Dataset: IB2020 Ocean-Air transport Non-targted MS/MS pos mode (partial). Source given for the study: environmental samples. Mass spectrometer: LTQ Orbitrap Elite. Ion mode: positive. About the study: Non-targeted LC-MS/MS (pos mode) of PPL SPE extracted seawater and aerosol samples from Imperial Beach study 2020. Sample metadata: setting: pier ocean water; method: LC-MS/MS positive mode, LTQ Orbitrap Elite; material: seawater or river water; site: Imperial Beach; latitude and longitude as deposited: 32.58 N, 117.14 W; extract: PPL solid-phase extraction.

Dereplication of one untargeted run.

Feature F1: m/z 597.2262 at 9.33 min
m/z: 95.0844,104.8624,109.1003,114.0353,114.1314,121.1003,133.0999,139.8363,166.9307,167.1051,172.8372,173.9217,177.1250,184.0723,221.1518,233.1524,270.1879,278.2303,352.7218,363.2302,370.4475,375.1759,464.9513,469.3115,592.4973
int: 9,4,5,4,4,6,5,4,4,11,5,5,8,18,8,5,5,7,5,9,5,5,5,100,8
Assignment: No annotation.

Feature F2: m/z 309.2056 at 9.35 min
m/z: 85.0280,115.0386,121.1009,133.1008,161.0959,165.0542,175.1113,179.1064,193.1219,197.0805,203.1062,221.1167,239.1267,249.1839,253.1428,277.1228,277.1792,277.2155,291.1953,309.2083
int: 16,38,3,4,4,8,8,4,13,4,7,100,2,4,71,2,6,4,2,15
ann: C4H5O2+,C5H7O3+,-,C10H13+,-,C9H9O3+,C12H15O+,C11H15O2+,C12H17O2+,-,-,C13H17O3+ loss of C5H12O,-,-,C14H21O4+ loss of C4H8,-,C17H25O3+ loss of CH4O,-,-,C18H29O4+ precursor
Assignment: Composition C18H29O4+; not identified further. (p = 0.99)

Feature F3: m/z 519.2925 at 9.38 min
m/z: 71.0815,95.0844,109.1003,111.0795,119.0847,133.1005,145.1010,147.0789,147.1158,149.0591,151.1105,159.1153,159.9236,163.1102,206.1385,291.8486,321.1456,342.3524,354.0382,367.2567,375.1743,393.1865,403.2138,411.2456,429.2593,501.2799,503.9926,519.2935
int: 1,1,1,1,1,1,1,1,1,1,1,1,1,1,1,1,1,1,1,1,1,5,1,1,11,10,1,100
ann: -,C7H11+,C8H13+,C7H11O+,C9H11+,C10H13+,C11H13+,C10H11O+,C11H15+,C9H9O2+,C10H15O+,C12H15+,-,C11H15O+,-,-,-,-,-,-,-,C19H30NaO7+,-,-,C24H38NaO5+ loss of C3H6O3,C27H42NaO7+ loss of H2O,-,C27H44NaO8+ precursor
Assignment: C27H44NaO8+; most likely C27H44O8 as [M+Na]+. No structure assigned. (p = 0.98).
Structure candidates for C27H44O8 [M+Na]+, most likely first: 0.05 CC1CCC2(OC1)OC1CC3C4C(O)C(O)C5(O)C(O)C(O)CC(O)C5(C)C4CCC3(C)C1C2C (in silico) | 0.05 CC(C)(O)CCC(O)C(C)(O)C1CCC2(O)C3=CC(=O)C4(O)CC(O)C(O)CC4(C)C3CCC12C | 0.03 Turkesterone, CC(C)(O)CCC(O)C(C)(O)C1CCC2(O)C3=CC(=O)C4CC(O)C(O)CC4(C)C3C(O)CC12C | 0.03 CC1CCC2(OC1)OC1CC3C4CCC5(O)C(O)C(O)C(O)C(O)C5(C)C4CCC3(C)C1(O)C2C (in silico) | 0.03 CC1CCC2(OC1)OC1CC3C4C(O)C(O)C5(O)CC(O)C(O)C(O)C5(C)C4CCC3(C)C1C2C (in silico) | 0.81 other
